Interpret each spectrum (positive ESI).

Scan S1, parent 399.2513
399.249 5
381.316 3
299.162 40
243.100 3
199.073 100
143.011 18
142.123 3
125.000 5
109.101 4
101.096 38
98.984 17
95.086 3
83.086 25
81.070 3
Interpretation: Formula C18H39O7P, ion [M+H]+. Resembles Tri(butoxyethyl)phosphate (CCCCOCCOP(=O)(OCCOCCCC)OCCOCCCC) but not peak for peak; possibly an isomer. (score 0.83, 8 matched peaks). RT = 11.9 min.
Peaks: 399.249 precursor | 299.162 C12H28O6P+ | 243.100 C8H20O6P+ | 199.073 C6H16O5P+ | 143.011 C2H8O5P+ | 125.000 C2H6O4P+ | 101.096 C6H13O+ | 98.984 H4O4P+ | 83.086 C6H11+

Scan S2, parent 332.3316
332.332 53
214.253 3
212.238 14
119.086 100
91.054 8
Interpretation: The ion is C23H42N+. Likely class: Benzene and substituted derivatives. RT = 12.0 min.
Peaks: 332.332 precursor | 212.238 C14H30N+ | 119.086 C9H11+ | 91.054 C7H7+

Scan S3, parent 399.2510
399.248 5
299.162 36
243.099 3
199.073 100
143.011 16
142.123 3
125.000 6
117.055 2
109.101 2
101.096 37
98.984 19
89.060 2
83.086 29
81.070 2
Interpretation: Tentative: Tri(butoxyethyl)phosphate (C18H39O7P, [M+H]+), CCCCOCCOP(=O)(OCCOCCCC)OCCOCCCC, or a close isomer. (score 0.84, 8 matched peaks). RT = 12.0 min.
Peaks: 399.248 precursor | 299.162 C12H28O6P+ | 243.099 C8H20O6P+ | 199.073 C6H16O5P+ | 143.011 C2H8O5P+ | 125.000 C2H6O4P+ | 101.096 C6H13O+ | 98.984 H4O4P+ | 83.086 C6H11+

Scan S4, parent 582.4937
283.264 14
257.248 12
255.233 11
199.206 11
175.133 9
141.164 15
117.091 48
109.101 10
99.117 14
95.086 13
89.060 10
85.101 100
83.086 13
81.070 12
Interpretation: Ion C31H68NO8+, likely [M+NH4]+ of C31H64O8; structure open. Likely class: Organooxygen compounds. RT = 12.0 min.
Peaks: 283.264 C18H35O2+ | 257.248 C16H33O2+ | 199.206 C13H27O+ | 175.133 C9H19O3+ | 141.164 C10H21+ | 117.091 C6H13O2+ | 109.101 C8H13+ | 99.117 C7H15+ | 95.086 C7H11+ | 85.101 C6H13+ | 83.086 C6H11+ | 81.070 C6H9+
Ranked candidates for C31H64O8 [M+NH4]+: CCCCCCCCCCOCC(C)OCC(C)OCC(C)OCC(C)OCC(C)OCC(C)OCC(C)O (in silico): 0.12 | none of these: 0.88

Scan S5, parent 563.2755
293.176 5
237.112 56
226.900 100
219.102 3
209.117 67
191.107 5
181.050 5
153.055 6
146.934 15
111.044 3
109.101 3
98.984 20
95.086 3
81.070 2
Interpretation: No confident match or formula. RT = 12.0 min

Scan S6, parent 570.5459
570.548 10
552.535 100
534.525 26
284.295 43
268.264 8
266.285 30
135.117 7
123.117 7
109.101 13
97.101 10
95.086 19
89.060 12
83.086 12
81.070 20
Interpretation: Ion C35H72NO4+, likely [M+H]+ of C35H71NO4; structure open. RT = 12.1 min.
Peaks: 570.548 precursor | 552.535 C35H70NO3+ loss of H2O | 534.525 C35H68NO2+ loss of 2 H2O | 284.295 C18H38NO+ | 268.264 C17H34NO+ | 266.285 C18H36N+ | 135.117 C10H15+ | 123.117 C9H15+ | 109.101 C8H13+ | 97.101 C7H13+ | 95.086 C7H11+ | 83.086 C6H11+ | 81.070 C6H9+

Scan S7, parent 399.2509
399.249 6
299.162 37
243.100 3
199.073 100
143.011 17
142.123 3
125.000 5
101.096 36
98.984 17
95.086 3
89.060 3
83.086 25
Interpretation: [M+H]+, C18H39O7P, CCCCOCCOP(=O)(OCCOCCCC)OCCOCCCC, Tri(butoxyethyl)phosphate [level 2] Regioisomers cannot be ruled out by MS2. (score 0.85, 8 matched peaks). RT = 12.1 min.
Peaks: 399.249 precursor | 299.162 C12H28O6P+ | 243.100 C8H20O6P+ | 199.073 C6H16O5P+ | 143.011 C2H8O5P+ | 125.000 C2H6O4P+ | 101.096 C6H13O+ | 98.984 H4O4P+ | 83.086 C6H11+

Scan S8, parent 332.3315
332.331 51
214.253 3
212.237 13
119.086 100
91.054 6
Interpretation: The ion is C23H42N+. Likely class: Benzene and substituted derivatives. RT = 12.2 min.
Peaks: 332.331 precursor | 212.237 C14H30N+ | 119.086 C9H11+ | 91.054 C7H7+

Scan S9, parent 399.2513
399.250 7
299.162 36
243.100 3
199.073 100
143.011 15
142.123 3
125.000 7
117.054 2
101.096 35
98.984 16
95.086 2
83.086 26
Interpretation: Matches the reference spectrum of Tri(butoxyethyl)phosphate. Formula C18H39O7P, ion [M+H]+, structure C(C)CCOCCOP(=O)(OCCOCCCC)OCCOCCCC. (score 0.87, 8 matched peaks). RT = 12.2 min.
Peaks: 399.250 precursor | 299.162 C12H28O6P+ | 243.100 C8H20O6P+ | 199.073 C6H16O5P+ | 143.011 C2H8O5P+ | 125.000 C2H6O4P+ | 101.096 C6H13O+ | 98.984 H4O4P+ | 83.086 C6H11+

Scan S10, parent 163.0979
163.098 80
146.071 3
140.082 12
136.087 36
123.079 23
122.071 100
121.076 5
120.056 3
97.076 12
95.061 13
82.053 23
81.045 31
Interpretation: The ion is C8H11N4+. RT = 12.2 min.
Peaks: 163.098 precursor | 136.087 C7H10N3+ loss of HCN | 123.079 C6H9N3+• | 122.071 C6H8N3+ loss of C2H3N | 121.076 C7H9N2+ loss of CH2N2 | 97.076 C5H9N2+ loss of C3H2N2 | 95.061 C5H7N2+ loss of C3H4N2 | 81.045 C4H5N2+ loss of C4H6N2

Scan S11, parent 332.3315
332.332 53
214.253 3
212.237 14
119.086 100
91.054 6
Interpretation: The ion is C23H42N+. RT = 12.3 min.
Peaks: 332.332 precursor | 212.237 C14H30N+ | 119.086 C9H11+ | 91.054 C7H7+

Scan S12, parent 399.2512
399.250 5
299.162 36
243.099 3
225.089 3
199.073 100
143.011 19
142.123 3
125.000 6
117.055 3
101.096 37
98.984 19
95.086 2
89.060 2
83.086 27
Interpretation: [M+H]+, C18H39O7P, CCCCOCCOP(=O)(OCCOCCCC)OCCOCCCC, Tri(butoxyethyl)phosphate [level 2]. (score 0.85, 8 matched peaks). RT = 12.3 min.
Peaks: 399.250 precursor | 299.162 C12H28O6P+ | 243.099 C8H20O6P+ | 225.089 C8H18O5P+ | 199.073 C6H16O5P+ | 143.011 C2H8O5P+ | 125.000 C2H6O4P+ | 101.096 C6H13O+ | 98.984 H4O4P+ | 83.086 C6H11+

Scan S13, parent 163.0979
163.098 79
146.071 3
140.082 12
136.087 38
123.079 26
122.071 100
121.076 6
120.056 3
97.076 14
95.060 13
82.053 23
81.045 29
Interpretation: The ion is C8H11N4+. RT = 12.3 min.
Peaks: 163.098 precursor | 136.087 C7H10N3+ loss of HCN | 123.079 C6H9N3+• | 122.071 C6H8N3+ loss of C2H3N | 121.076 C7H9N2+ loss of CH2N2 | 97.076 C5H9N2+ loss of C3H2N2 | 95.060 C5H7N2+ loss of C3H4N2 | 81.045 C4H5N2+ loss of C4H6N2

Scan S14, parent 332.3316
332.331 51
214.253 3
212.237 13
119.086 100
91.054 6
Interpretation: The ion is C23H42N+. RT = 12.4 min.
Peaks: 332.331 precursor | 212.237 C14H30N+ | 119.086 C9H11+ | 91.054 C7H7+

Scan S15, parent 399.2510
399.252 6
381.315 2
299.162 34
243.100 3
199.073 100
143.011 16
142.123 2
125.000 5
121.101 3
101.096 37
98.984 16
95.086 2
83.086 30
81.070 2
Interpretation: C18H39O7P, seen as [M+H]+. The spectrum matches Tri(butoxyethyl)phosphate, C(COCCCC)OP(=O)(OCCOCCCC)OCCOCCCC (MSI level 2). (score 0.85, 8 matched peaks). RT = 12.4 min.
Peaks: 399.252 precursor | 299.162 C12H28O6P+ | 243.100 C8H20O6P+ | 199.073 C6H16O5P+ | 143.011 C2H8O5P+ | 125.000 C2H6O4P+ | 101.096 C6H13O+ | 98.984 H4O4P+ | 83.086 C6H11+

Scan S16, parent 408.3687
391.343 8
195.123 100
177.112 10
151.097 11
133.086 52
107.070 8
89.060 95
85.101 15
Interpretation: Ion C22H50NO5+, likely [M+NH4]+ of C22H46O5; structure open. RT = 12.4 min.
Peaks: 391.343 C22H47O5+ loss of NH3 | 195.123 C8H19O5+ | 151.097 C6H15O4+ | 107.070 C4H11O3+ | 85.101 C6H13+
Ranked candidates for C22H46O5 [M+NH4]+: 2-[2-[2-(2-tetradecoxyethoxy)ethoxy]ethoxy]ethanol, CCCCCCCCCCCCCCOCCOCCOCCOCCO: 0.61 | none of these: 0.39

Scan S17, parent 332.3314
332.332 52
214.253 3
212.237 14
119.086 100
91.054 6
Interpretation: The ion is C23H42N+. RT = 12.5 min.
Peaks: 332.332 precursor | 212.237 C14H30N+ | 119.086 C9H11+ | 91.054 C7H7+

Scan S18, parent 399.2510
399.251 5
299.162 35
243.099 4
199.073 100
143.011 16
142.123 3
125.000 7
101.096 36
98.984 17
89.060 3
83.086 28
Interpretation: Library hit: Tri(butoxyethyl)phosphate; C18H39O7P; [M+H]+; CCCCOCCOP(=O)(OCCOCCCC)OCCOCCCC. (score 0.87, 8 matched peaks). RT = 12.5 min.
Peaks: 399.251 precursor | 299.162 C12H28O6P+ | 243.099 C8H20O6P+ | 199.073 C6H16O5P+ | 143.011 C2H8O5P+ | 125.000 C2H6O4P+ | 101.096 C6H13O+ | 98.984 H4O4P+ | 83.086 C6H11+

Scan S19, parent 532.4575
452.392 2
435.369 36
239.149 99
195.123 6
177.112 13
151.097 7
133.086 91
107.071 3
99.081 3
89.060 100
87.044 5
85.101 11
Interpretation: Ion C30H62NO6+, likely [M+NH4]+ of C30H58O6; structure open. RT = 12.5 min.
Peaks: 435.369 C24H51O6+ loss of C6H11N | 239.149 C10H23O6+ | 195.123 C8H19O5+ | 151.097 C6H15O4+ | 87.044 C4H7O2+ | 85.101 C6H13+

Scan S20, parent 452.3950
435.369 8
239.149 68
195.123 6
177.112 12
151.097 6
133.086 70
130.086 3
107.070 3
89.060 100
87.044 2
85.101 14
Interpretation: Ion C24H54NO6+, likely [M+NH4]+ of C24H50O6; structure open. Likely class: Organooxygen compounds. RT = 12.5 min.
Peaks: 435.369 C24H51O6+ loss of NH3 | 239.149 C10H23O6+ | 195.123 C8H19O5+ | 151.097 C6H15O4+ | 85.101 C6H13+
Ranked candidates for C24H50O6 [M+NH4]+: CCCCCCCCCCCCCCOCCOCCOCCOCCOCCO: 0.55 | none of these: 0.45

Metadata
Source given for the study: environmental samples
Acquired on: Q Exactive
Study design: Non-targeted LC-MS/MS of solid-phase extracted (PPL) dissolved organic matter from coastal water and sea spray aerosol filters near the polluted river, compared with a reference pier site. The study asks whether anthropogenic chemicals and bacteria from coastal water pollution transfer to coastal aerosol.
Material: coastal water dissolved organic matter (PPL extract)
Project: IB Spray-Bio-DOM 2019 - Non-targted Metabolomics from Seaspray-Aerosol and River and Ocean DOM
